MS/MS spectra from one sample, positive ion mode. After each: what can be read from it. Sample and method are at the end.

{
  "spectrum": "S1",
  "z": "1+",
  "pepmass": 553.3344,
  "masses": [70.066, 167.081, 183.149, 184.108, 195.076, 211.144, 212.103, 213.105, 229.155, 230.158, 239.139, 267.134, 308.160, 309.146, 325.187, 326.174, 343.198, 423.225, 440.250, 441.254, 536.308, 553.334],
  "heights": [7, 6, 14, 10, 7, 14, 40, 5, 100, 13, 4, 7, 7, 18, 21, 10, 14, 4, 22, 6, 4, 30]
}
C26H45N6O7+; most likely C26H44N6O7 as [M+H]+. No structure assigned. Retention time: 3.7 min.
Peak assignments: m/z 553.334 C26H45N6O7+ precursor; m/z 440.250 C20H34N5O6+; m/z 343.198 C15H27N4O5+; m/z 325.187 C15H25N4O4+; m/z 308.160 C15H22N3O4+; m/z 267.134 C13H19N2O4+; m/z 239.139 C12H19N2O3+; m/z 229.155 C11H21N2O3+; m/z 212.103 C9H14N3O3+; m/z 211.144 C11H19N2O2+; m/z 195.076 C9H11N2O3+; m/z 184.108 C8H14N3O2+; m/z 183.149 C10H19N2O+; m/z 167.081 C8H11N2O2+; m/z 70.066 C4H8N+

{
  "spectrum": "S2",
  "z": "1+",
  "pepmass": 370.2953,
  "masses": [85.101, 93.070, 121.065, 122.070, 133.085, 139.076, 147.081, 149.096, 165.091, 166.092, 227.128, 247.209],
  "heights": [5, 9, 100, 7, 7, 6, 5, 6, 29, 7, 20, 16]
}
C21H40NO4+; most likely C21H36O4 as [M+NH4]+. No structure assigned. Class: Phenol ethers. Retention time: 7.7 min.
Chance of each structure for C21H36O4 [M+NH4]+: 0.29 CCCCCCC(C)(C)c1ccc(OCCOCCOCCO)cc1; 0.71 other
Peak assignments: m/z 227.128 C12H19O4+; m/z 165.091 C10H13O2+; m/z 149.096 C10H13O+; m/z 147.081 C10H11O+; m/z 139.076 C8H11O2+; m/z 121.065 C8H9O+; m/z 93.070 C7H9+; m/z 85.101 C6H13+

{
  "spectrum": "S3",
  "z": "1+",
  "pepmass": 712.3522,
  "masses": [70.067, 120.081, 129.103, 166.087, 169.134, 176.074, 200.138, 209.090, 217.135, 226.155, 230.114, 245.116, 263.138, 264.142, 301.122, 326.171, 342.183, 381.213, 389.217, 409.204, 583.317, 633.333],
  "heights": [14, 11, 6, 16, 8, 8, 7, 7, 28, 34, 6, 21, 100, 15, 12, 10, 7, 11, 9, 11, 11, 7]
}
Formula only (level 4): C38H43F2N9O3, [M+H]+. Retention time: 4.9 min.
Peak assignments: m/z 342.183 C17H21FN7+; m/z 326.171 C21H22F2N+; m/z 230.114 C10H12N7+; m/z 226.155 C11H20N3O2+; m/z 217.135 C10H18FN2O2+; m/z 176.074 C5H8F2N5+; m/z 169.134 C9H17N2O+; m/z 129.103 C6H13N2O+

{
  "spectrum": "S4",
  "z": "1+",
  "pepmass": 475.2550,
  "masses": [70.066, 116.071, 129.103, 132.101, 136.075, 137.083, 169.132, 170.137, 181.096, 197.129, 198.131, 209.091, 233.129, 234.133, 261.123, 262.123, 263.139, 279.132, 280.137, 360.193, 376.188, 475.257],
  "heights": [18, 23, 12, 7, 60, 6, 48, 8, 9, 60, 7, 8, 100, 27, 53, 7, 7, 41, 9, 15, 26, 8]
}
C24H35N4O6+; most likely C24H34N4O6 as [M+H]+. No structure assigned. Retention time: 3.3 min.
Chance of each structure for C24H34N4O6 [M+H]+: 0.23 CC(C)C(N)C(=O)N1CCCC1C(=O)NC(Cc1ccc(O)cc1)C(=O)N1CCCC1C(=O)O (in silico); 0.77 other
Peak assignments: m/z 475.257 C24H35N4O6+ precursor; m/z 263.139 C14H19N2O3+; m/z 261.123 C14H17N2O3+; m/z 233.129 C13H17N2O2+; m/z 209.091 C10H13N2O3+; m/z 197.129 C10H17N2O2+; m/z 137.083 C6H9N4+; m/z 136.075 C8H10NO+; m/z 132.101 C6H14NO2+; m/z 116.071 C5H10NO2+

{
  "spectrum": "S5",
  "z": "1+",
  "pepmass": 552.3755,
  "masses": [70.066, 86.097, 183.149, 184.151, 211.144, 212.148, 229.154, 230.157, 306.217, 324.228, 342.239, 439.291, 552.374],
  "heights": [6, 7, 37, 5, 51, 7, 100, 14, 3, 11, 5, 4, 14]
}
C28H50N5O6+; most likely C28H49N5O6 as [M+H]+. No structure assigned. Class: Carboxylic acids and derivatives. Retention time: 4.5 min.
Chance of each structure for C28H49N5O6 [M+H]+: 0.33 CC(C)CC(N)C(=O)N1CCCC1C(=O)NC(CC(C)C)C(=O)N1CCCC1C(=O)NC(CC(C)C)C(=O)O; 0.10 CCC(C)C(N)C(=O)N1CCCC1C(=O)NC(C(=O)N1CCCC1C(=O)NC(C(=O)O)C(C)CC)C(C)CC (in silico); 0.57 other
Peak assignments: m/z 552.374 C28H50N5O6+ precursor; m/z 439.291 C22H39N4O5+; m/z 342.239 C17H32N3O4+; m/z 324.228 C17H30N3O3+; m/z 229.154 C11H21N2O3+; m/z 211.144 C11H19N2O2+; m/z 183.149 C10H19N2O+; m/z 86.097 C5H12N+

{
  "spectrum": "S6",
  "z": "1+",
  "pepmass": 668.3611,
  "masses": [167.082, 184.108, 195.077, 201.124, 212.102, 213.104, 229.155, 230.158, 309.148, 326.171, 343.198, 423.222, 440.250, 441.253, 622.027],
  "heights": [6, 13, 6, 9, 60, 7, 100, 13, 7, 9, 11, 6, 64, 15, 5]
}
C30H50N7O10+; most likely C30H49N7O10 as [M+H]+. No structure assigned. Class: Peptidomimetics. Retention time: 3.8 min.
Peak assignments: m/z 423.222 C19H35O10+; m/z 343.198 C15H27N4O5+; m/z 326.171 C15H24N3O5+; m/z 309.148 C20H21O3+; m/z 229.155 C11H21N2O3+; m/z 212.102 C9H14N3O3+; m/z 201.124 C9H17N2O3+; m/z 195.077 C9H11N2O3+; m/z 184.108 C8H14N3O2+; m/z 167.082 C8H11N2O2+

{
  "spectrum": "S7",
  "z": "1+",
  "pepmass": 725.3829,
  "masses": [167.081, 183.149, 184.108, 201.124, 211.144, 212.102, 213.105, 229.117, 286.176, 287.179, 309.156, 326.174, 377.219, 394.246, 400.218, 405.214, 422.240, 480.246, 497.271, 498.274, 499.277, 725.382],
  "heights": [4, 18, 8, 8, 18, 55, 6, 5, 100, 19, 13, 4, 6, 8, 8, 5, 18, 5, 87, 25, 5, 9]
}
C32H53N8O11+; most likely C32H52N8O11 as [M+H]+. No structure assigned. Class: Polypeptides. Retention time: 3.8 min.
Peak assignments: m/z 725.382 C32H53N8O11+ precursor; m/z 480.246 C22H34N5O7+; m/z 326.174 C20H24NO3+; m/z 309.156 C14H21N4O4+; m/z 286.176 C13H24N3O4+; m/z 229.117 C10H17N2O4+; m/z 212.102 C9H14N3O3+; m/z 211.144 C11H19N2O2+; m/z 201.124 C9H17N2O3+; m/z 184.108 C8H14N3O2+; m/z 183.149 C10H19N2O+; m/z 167.081 C8H11N2O2+

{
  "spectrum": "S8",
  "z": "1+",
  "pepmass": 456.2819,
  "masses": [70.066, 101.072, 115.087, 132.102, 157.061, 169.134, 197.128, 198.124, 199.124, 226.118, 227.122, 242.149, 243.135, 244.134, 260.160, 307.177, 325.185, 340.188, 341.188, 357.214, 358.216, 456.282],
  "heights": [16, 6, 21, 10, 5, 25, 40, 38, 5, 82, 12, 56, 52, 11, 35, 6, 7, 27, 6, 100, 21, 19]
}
C21H38N5O6+; most likely C21H37N5O6 as [M+H]+. No structure assigned. Retention time: 3.5 min.
Chance of each structure for C21H37N5O6 [M+H]+: 0.15 CC(C)CC(NC(=O)C(CCC(N)=O)NC(=O)C1CCCN1C(=O)C(N)C(C)C)C(=O)O (in silico); 0.05 CCC(C)C(NC(=O)C(CCC(N)=O)NC(=O)C1CCCN1C(=O)C(N)C(C)C)C(=O)O (in silico); 0.80 other
Peak assignments: m/z 456.282 C21H38N5O6+ precursor; m/z 357.214 C16H29N4O5+ (C5H9NO lost); m/z 307.177 C15H23N4O3+; m/z 260.160 C11H22N3O4+; m/z 244.134 C15H18NO2+; m/z 243.135 C11H19N2O4+; m/z 242.149 C11H20N3O3+; m/z 226.118 C10H16N3O3+; m/z 198.124 C9H16N3O2+; m/z 197.128 C10H17N2O2+; m/z 169.134 C9H17N2O+; m/z 157.061 C6H9N2O3+; m/z 132.102 C6H14NO2+; m/z 115.087 C5H11N2O+

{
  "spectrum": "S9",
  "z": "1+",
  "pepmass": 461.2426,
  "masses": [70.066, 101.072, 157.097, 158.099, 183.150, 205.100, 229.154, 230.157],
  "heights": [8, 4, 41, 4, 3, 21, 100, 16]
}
The ion is C20H37N4O6S+. Class: Carboxylic acids and derivatives. Retention time: 3.5 min.
Peak assignments: m/z 229.154 C11H21N2O3+; m/z 205.100 C8H17N2O2S+; m/z 157.097 C7H13N2O2+

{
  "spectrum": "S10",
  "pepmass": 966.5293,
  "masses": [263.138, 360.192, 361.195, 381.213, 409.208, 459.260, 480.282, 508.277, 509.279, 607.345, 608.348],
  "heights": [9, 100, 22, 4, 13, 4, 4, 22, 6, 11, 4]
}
Not annotated. Retention time: 4.7 min.

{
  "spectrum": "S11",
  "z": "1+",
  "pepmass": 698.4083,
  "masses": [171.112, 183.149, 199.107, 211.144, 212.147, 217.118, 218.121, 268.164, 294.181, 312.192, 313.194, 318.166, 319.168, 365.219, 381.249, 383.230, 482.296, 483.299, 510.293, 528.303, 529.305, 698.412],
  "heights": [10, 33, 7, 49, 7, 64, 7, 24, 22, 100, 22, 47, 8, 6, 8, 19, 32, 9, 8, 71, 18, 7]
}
C32H56N7O10+; most likely C32H55N7O10 as [M+H]+. No structure assigned. Retention time: 3.4 min.
Peak assignments: m/z 698.412 C32H56N7O10+ precursor; m/z 528.303 C24H42N5O8+; m/z 510.293 C24H40N5O7+; m/z 365.219 C18H29N4O4+; m/z 312.192 C15H26N3O4+; m/z 294.181 C15H24N3O3+; m/z 217.118 C9H17N2O4+; m/z 211.144 C11H19N2O2+; m/z 199.107 C9H15N2O3+; m/z 183.149 C10H19N2O+

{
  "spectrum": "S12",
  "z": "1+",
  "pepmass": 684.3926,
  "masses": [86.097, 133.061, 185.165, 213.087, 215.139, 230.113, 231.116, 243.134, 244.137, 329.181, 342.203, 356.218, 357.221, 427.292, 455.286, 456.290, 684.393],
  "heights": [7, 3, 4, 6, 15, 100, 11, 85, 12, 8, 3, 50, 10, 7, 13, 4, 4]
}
C31H54N7O10+; most likely C31H53N7O10 as [M+H]+. No structure assigned. Class: Carboxylic acids and derivatives. Retention time: 3.7 min.
Peak assignments: m/z 684.393 C31H54N7O10+ precursor; m/z 427.292 C21H39N4O5+; m/z 243.134 C11H19N2O4+; m/z 230.113 C9H16N3O4+; m/z 215.139 C10H19N2O3+; m/z 213.087 C9H13N2O4+; m/z 86.097 C5H12N+

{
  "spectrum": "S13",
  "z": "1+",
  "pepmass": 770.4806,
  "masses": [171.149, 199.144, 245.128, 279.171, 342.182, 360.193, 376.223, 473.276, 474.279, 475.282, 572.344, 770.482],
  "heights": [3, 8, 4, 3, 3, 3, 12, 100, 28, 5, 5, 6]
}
C40H64N7O8+; most likely C40H63N7O8 as [M+H]+. No structure assigned. Class: Polypeptides. Retention time: 4.7 min.
Chance of each structure for C40H63N7O8 [M+H]+: 0.15 CC(C)CC(NC(=O)C(Cc1ccccc1)NC(=O)C1CCCN1C(=O)C1CCCN1C(=O)C(NC(=O)C(NC(=O)C(N)C(C)C)C(C)C)C(C)C)C(=O)O (in silico); 0.85 other
Peak assignments: m/z 770.482 C40H64N7O8+ precursor; m/z 572.344 C30H46N5O6+; m/z 473.276 C25H37N4O5+; m/z 245.128 C14H17N2O2+; m/z 199.144 C10H19N2O2+

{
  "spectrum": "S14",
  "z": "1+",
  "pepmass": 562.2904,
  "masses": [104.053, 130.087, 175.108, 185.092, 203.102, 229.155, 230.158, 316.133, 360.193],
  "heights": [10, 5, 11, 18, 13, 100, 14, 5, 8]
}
C24H44N5O8S+; most likely C24H43N5O8S as [M+H]+. No structure assigned. Retention time: 3.7 min.
Peak assignments: m/z 316.133 C13H22N3O4S+; m/z 229.155 C11H21N2O3+; m/z 203.102 C8H15N2O4+; m/z 185.092 C8H13N2O3+; m/z 175.108 C7H15N2O3+; m/z 130.087 C6H12NO2+; m/z 104.053 C4H10NS+

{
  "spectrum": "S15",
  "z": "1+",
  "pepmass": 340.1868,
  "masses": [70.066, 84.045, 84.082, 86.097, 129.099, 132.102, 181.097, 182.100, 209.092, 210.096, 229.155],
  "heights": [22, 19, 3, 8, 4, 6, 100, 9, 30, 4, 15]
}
C16H26N3O5+; most likely C16H25N3O5 as [M+H]+. No structure assigned. Retention time: 3.3 min.
Chance of each structure for C16H25N3O5 [M+H]+: 0.06 CCC(C)C(NC(=O)C1CCCN1C(=O)C1CCC(=O)N1)C(=O)O (in silico); 0.04 CC(C)CC(NC(=O)C1CCCN1C(=O)C1CCC(=O)N1)C(=O)O (in silico); 0.90 other
Peak assignments: m/z 229.155 C11H21N2O3+; m/z 209.092 C10H13N2O3+; m/z 181.097 C9H13N2O2+; m/z 132.102 C6H14NO2+; m/z 86.097 C5H12N+; m/z 84.045 C4H6NO+

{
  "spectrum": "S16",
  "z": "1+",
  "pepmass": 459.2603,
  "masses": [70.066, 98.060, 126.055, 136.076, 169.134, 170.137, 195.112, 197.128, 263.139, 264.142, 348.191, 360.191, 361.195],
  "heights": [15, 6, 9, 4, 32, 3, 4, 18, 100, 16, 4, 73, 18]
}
C24H35N4O5+; most likely C24H34N4O5 as [M+H]+. No structure assigned. Retention time: 3.7 min.
Chance of each structure for C24H34N4O5 [M+H]+: 0.22 CC(C)C(N)C(=O)N1CCCC1C(=O)N1CCCC1C(=O)NC(Cc1ccccc1)C(=O)O (in silico); 0.78 other
Peak assignments: m/z 360.191 C19H26N3O4+ (C5H9NO lost); m/z 263.139 C14H19N2O3+; m/z 197.128 C10H17N2O2+; m/z 195.112 C10H15N2O2+; m/z 169.134 C9H17N2O+; m/z 126.055 C6H8NO2+; m/z 98.060 C5H8NO+; m/z 70.066 C4H8N+

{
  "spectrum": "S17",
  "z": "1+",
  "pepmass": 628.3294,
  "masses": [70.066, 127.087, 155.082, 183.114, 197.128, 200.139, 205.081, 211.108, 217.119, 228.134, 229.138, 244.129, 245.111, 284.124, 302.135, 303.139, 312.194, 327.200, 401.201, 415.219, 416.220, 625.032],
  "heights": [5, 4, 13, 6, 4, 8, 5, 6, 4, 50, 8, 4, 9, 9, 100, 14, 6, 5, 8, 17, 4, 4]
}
C27H46N7O10+; most likely C27H45N7O10 as [M+H]+. No structure assigned. Retention time: 3.4 min.
Peak assignments: m/z 415.219 C18H31N4O7+; m/z 302.135 C12H20N3O6+; m/z 284.124 C12H18N3O5+; m/z 228.134 C10H18N3O3+; m/z 211.108 C10H15N2O3+; m/z 205.081 C7H13N2O5+; m/z 200.139 C9H18N3O2+; m/z 183.114 C9H15N2O2+; m/z 155.082 C7H11N2O2+; m/z 127.087 C6H11N2O+

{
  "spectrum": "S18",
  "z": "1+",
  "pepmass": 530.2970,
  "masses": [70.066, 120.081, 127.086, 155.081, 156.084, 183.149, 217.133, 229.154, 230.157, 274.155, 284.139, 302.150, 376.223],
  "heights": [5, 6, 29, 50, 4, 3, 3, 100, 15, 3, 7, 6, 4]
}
C27H40N5O6+; most likely C27H39N5O6 as [M+H]+. No structure assigned. Retention time: 4.2 min.
Chance of each structure for C27H39N5O6 [M+H]+: 0.49 CCC(C)C(NC(=O)C1CCCN1C(=O)C(Cc1ccccc1)NC(=O)C1CCCN1C(=O)CN)C(=O)O; 0.21 CC(C)CC(NC(=O)C1CCCN1C(=O)C(Cc1ccccc1)NC(=O)C1CCCN1C(=O)CN)C(=O)O; 0.30 other
Peak assignments: m/z 302.150 C16H20N3O3+; m/z 284.139 C16H18N3O2+; m/z 229.154 C11H21N2O3+; m/z 155.081 C7H11N2O2+; m/z 127.086 C6H11N2O+; m/z 120.081 C8H10N+

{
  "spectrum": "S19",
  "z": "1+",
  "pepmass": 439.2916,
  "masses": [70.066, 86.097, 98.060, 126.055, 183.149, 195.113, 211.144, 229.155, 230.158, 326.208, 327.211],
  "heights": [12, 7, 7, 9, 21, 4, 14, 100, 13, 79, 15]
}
C22H39N4O5+; most likely C22H38N4O5 as [M+H]+. No structure assigned. Class: Polypeptides. Retention time: 3.7 min.
Chance of each structure for C22H38N4O5 [M+H]+: 0.13 CC(C)CC(N)C(=O)N1CCCC1C(=O)N1CCCC1C(=O)NC(CC(C)C)C(=O)O; 0.06 CCC(C)C(N)C(=O)N1CCCC1C(=O)N1CCCC1C(=O)NC(CC(C)C)C(=O)O (in silico); 0.05 CCC(C)C(N)C(=O)N1CCCC1C(=O)N1CCCC1C(=O)NC(C(=O)O)C(C)CC (in silico); 0.04 CCC(C)C(NC(=O)C1CCCN1C(=O)C1CCCN1C(=O)C(N)CC(C)C)C(=O)O (in silico); 0.72 other
Peak assignments: m/z 326.208 C16H28N3O4+; m/z 229.155 C11H21N2O3+; m/z 211.144 C11H19N2O2+; m/z 183.149 C10H19N2O+; m/z 126.055 C6H8NO2+; m/z 98.060 C5H8NO+; m/z 86.097 C5H12N+

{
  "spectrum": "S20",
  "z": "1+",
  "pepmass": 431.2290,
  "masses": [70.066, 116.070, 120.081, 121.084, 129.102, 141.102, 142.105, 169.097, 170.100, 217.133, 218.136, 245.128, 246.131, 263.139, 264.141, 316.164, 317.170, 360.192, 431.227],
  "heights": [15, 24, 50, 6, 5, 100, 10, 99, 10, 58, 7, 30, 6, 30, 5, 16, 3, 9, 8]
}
C22H31N4O5+; most likely C22H30N4O5 as [M+H]+. No structure assigned. Class: Polypeptides. Retention time: 3.5 min.
Chance of each structure for C22H30N4O5 [M+H]+: 0.22 CC(N)C(=O)N1CCCC1C(=O)NC(Cc1ccccc1)C(=O)N1CCCC1C(=O)O (in silico); 0.78 other
Peak assignments: m/z 431.227 C22H31N4O5+ precursor; m/z 360.192 C19H26N3O4+ (C3H5NO lost); m/z 316.164 C17H22N3O3+; m/z 263.139 C14H19N2O3+; m/z 245.128 C14H17N2O2+; m/z 217.133 C13H17N2O+; m/z 169.097 C8H13N2O2+; m/z 141.102 C7H13N2O+; m/z 129.102 C6H13N2O+; m/z 120.081 C8H10N+; m/z 116.070 C5H10NO2+; m/z 70.066 C4H8N+

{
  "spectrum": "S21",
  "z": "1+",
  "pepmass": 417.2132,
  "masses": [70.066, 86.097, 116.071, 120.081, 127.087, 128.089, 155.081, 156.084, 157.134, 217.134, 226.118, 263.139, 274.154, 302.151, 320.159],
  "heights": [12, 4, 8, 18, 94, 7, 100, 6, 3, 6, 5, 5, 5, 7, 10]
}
C21H29N4O5+; most likely C21H28N4O5 as [M+H]+. No structure assigned. Class: Polypeptides. Retention time: 3.6 min.
Chance of each structure for C21H28N4O5 [M+H]+: 0.21 NCC(=O)N1CCCC1C(=O)NC(Cc1ccccc1)C(=O)N1CCCC1C(=O)O (in silico); 0.79 other
Peak assignments: m/z 320.159 C16H22N3O4+ (C5H7NO lost); m/z 302.151 C16H20N3O3+; m/z 263.139 C14H19N2O3+; m/z 226.118 C10H16N3O3+; m/z 217.134 C13H17N2O+; m/z 155.081 C7H11N2O2+; m/z 127.087 C6H11N2O+; m/z 120.081 C8H10N+; m/z 116.071 C5H10NO2+

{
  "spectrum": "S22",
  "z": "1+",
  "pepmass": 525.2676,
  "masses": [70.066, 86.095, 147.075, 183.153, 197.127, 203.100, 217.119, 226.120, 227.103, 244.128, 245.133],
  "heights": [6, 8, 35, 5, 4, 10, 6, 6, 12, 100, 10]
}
The ion is C23H37N6O8+. Class: Polypeptides. Retention time: 3.3 min.
Peak assignments: m/z 244.128 C10H18N3O4+; m/z 227.103 C10H15N2O4+; m/z 86.095 C5H12N+; m/z 70.066 C4H8N+

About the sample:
Source given for the study: food metagenome
Mass spectrometer: maXis
Study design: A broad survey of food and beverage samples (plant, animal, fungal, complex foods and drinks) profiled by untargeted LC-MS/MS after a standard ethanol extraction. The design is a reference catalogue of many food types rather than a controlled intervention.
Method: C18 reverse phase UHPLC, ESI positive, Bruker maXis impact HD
Material: Cheese_cow_hard
Setting: solid material, frozen
Extract: ethanol-water (19:1)
Data set: GFOP - Food - Beverage - Data set 1
MassIVE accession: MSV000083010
